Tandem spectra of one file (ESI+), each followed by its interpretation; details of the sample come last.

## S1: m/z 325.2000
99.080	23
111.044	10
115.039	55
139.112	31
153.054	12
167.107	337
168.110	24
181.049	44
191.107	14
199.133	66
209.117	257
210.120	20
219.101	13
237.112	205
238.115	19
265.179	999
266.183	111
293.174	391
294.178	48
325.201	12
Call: C18H29O5+; most likely C18H28O5 as [M+H]+. No structure assigned. Estimated probability 0.92. RT = 18.1 min.
Peaks: 325.201 C18H29O5+ (precursor); 293.174 C17H25O4+; 265.179 C16H25O3+; 237.112 C13H17O4+; 209.117 C12H17O3+; 199.133 C11H19O3+; 181.049 C9H9O4+; 167.107 C10H15O2+; 115.039 C5H7O3+

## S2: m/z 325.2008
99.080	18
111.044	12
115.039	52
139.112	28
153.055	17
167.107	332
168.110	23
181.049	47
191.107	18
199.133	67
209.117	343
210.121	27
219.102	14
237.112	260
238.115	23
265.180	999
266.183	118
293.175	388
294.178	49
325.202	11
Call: C18H29O5+; most likely C18H28O5 as [M+H]+. No structure assigned. Estimated probability 0.91. RT = 18.1 min.
Peaks: 325.202 C18H29O5+ (precursor); 293.175 C17H25O4+; 265.180 C16H25O3+; 237.112 C13H17O4+; 209.117 C12H17O3+; 199.133 C11H19O3+; 181.049 C9H9O4+; 167.107 C10H15O2+; 115.039 C5H7O3+

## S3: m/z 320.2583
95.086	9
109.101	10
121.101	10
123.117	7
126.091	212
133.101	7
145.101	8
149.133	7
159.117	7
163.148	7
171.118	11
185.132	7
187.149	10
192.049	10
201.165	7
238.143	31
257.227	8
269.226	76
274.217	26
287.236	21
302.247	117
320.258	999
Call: C20H34NO2+; most likely C20H33NO2 as [M+H]+. No structure assigned. Estimated probability 0.79. RT = 18.1 min.
Possible structures for C20H33NO2 [M+H]+ (probability): 9% 17alpha-Methyl-androstan-3-hydroxyimine-17beta-ol, CC12CCC(=NO)CC1CCC1C2CCC2(C)C1CCC2(C)O; 4% CC1(O)CCC2(C)C(CCC3C4CCC(=NO)C4(C)CCC32)C1; 3% CC1CC2N(C)C(=O)CCC2(C)C2CCC3(C)CC(O)CC3C12; 84% something else
Peaks: 320.258 C20H34NO2+ (precursor); 302.247 C20H32NO+; 274.217 C18H28NO+; 126.091 C7H12NO+; 121.101 C9H13+; 109.101 C8H13+; 95.086 C7H11+

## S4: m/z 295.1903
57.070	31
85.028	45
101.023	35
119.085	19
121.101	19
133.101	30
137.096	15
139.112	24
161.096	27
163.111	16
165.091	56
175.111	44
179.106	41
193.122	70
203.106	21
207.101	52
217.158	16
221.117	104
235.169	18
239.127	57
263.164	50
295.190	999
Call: C17H27O4+; most likely C17H26O4 as [M+H]+. No structure assigned. Estimated probability 0.83. RT = 18.1 min.
Peaks: 295.190 C17H27O4+ (precursor); 263.164 C16H23O3+; 239.127 C13H19O4+; 235.169 C15H23O2+; 221.117 C13H17O3+; 217.158 C15H21O+; 207.101 C12H15O3+; 193.122 C12H17O2+; 179.106 C11H15O2+; 175.111 C12H15O+; 165.091 C10H13O2+; 163.111 C11H15O+; 161.096 C11H13O+; 139.112 C9H15O+; 137.096 C9H13O+; 133.101 C10H13+; 121.101 C9H13+; 119.085 C9H11+; 101.023 C4H5O3+; 85.028 C4H5O2+; 57.070 C4H9+

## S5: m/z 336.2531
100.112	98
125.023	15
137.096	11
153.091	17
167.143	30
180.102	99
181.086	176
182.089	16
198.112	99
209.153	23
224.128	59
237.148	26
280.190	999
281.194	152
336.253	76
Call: C20H34NO3+; most likely C20H33NO3 as [M+H]+. No structure assigned. Estimated probability 0.97. RT = 18.2 min.
Peaks: 336.253 C20H34NO3+ (precursor); 280.190 C16H26NO3+; 224.128 C12H18NO3+; 198.112 C10H16NO3+; 181.086 C10H13O3+; 180.102 C10H14NO2+; 100.112 C6H14N+

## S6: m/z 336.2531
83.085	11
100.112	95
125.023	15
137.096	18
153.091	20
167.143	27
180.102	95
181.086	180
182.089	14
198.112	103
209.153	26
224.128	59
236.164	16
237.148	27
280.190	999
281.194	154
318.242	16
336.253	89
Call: C20H34NO3+; most likely C20H33NO3 as [M+H]+. No structure assigned. Estimated probability 0.97. RT = 18.2 min.
Peaks: 336.253 C20H34NO3+ (precursor); 280.190 C16H26NO3+; 224.128 C12H18NO3+; 198.112 C10H16NO3+; 181.086 C10H13O3+; 180.102 C10H14NO2+; 100.112 C6H14N+

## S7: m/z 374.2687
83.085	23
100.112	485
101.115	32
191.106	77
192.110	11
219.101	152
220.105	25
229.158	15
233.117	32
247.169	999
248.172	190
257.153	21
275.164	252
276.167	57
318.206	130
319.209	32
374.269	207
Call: C23H36NO3+; most likely C23H35NO3 as [M+H]+. No structure assigned. Estimated probability 0.88. RT = 18.2 min.
Peaks: 374.269 C23H36NO3+ (precursor); 318.206 C19H28NO3+; 275.164 C17H23O3+; 247.169 C16H23O2+; 219.101 C13H15O3+; 191.106 C12H15O2+; 100.112 C6H14N+

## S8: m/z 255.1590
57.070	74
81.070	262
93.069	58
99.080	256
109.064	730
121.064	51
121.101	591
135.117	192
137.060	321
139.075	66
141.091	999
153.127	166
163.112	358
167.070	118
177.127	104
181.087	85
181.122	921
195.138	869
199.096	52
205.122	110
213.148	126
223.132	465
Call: Ion formula C14H23O4+; adduct and structure open. Estimated probability 1.00. RT = 18.3 min.
Peaks: 223.132 C13H19O3+; 213.148 C12H21O3+; 205.122 C13H17O2+; 199.096 C10H15O4+; 195.138 C12H19O2+; 181.122 C11H17O2+; 177.127 C12H17O+; 167.070 C9H11O3+; 163.112 C11H15O+; 153.127 C10H17O+; 141.091 C8H13O2+; 139.075 C8H11O2+; 137.060 C8H9O2+; 135.117 C10H15+; 121.101 C9H13+; 121.064 C8H9O+; 109.064 C7H9O+; 99.080 C6H11O+; 93.069 C7H9+; 81.070 C6H9+; 57.070 C4H9+

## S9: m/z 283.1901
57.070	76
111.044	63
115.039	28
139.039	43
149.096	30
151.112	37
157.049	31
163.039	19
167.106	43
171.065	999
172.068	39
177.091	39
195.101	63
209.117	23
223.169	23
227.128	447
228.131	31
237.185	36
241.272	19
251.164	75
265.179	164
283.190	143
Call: Ion formula C16H27O4+; adduct and structure open. Estimated probability 0.99. RT = 18.3 min.
Peaks: 283.190 C16H27O4+ (precursor); 265.179 C16H25O3+; 251.164 C15H23O3+; 227.128 C12H19O4+; 195.101 C11H15O3+; 171.065 C8H11O4+; 167.106 C10H15O2+; 139.039 C7H7O3+; 111.044 C6H7O2+; 57.070 C4H9+

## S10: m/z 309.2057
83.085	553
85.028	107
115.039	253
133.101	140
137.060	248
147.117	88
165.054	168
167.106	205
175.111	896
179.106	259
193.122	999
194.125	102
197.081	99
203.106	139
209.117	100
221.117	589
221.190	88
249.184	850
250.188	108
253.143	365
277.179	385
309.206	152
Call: Ion formula C18H29O4+; adduct and structure open. Estimated probability 1.00. RT = 18.3 min.
Peaks: 309.206 C18H29O4+ (precursor); 277.179 C17H25O3+; 253.143 C14H21O4+; 249.184 C16H25O2+; 221.190 C15H25O+; 221.117 C13H17O3+; 209.117 C12H17O3+; 197.081 C10H13O4+; 193.122 C12H17O2+; 179.106 C11H15O2+; 175.111 C12H15O+; 167.106 C10H15O2+; 165.054 C9H9O3+; 147.117 C11H15+; 137.060 C8H9O2+; 133.101 C10H13+; 115.039 C5H7O3+; 85.028 C4H5O2+; 83.085 C6H11+

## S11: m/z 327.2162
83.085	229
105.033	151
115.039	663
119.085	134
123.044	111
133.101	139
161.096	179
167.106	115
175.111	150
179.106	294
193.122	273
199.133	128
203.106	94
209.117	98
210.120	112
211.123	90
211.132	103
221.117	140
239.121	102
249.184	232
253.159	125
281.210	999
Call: Ion formula C18H31O5+; adduct and structure open. Estimated probability 0.95. RT = 18.3 min.
Peaks: 281.210 C17H29O3+; 249.184 C16H25O2+; 211.132 C12H19O3+; 209.117 C12H17O3+; 199.133 C11H19O3+; 193.122 C12H17O2+; 179.106 C11H15O2+; 175.111 C12H15O+; 167.106 C10H15O2+; 161.096 C11H13O+; 133.101 C10H13+; 123.044 C7H7O2+; 119.085 C9H11+; 115.039 C5H7O3+; 105.033 C7H5O+; 83.085 C6H11+

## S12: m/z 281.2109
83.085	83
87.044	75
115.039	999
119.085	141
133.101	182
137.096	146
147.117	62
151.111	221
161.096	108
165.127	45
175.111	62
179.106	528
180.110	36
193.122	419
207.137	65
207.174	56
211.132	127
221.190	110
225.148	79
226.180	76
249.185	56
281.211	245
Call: Ion formula C17H29O3+; adduct and structure open. Estimated probability 0.96. RT = 18.4 min.
Peaks: 281.211 C17H29O3+ (precursor); 249.185 C16H25O2+; 225.148 C13H21O3+; 221.190 C15H25O+; 211.132 C12H19O3+; 207.174 C14H23O+; 207.137 C13H19O2+; 193.122 C12H17O2+; 179.106 C11H15O2+; 165.127 C11H17O+; 151.111 C10H15O+; 147.117 C11H15+; 137.096 C9H13O+; 133.101 C10H13+; 119.085 C9H11+; 115.039 C5H7O3+; 87.044 C4H7O2+; 83.085 C6H11+

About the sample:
Source: Ostreopsis
Mass spectrometer: LTQ Orbitrap Elite
Material: culture supernatant
Extract: PPL solid phase extraction at pH 2
Title: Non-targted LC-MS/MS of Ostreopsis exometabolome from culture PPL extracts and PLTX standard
Tags: Ostreopsis, DOM, exometabolome
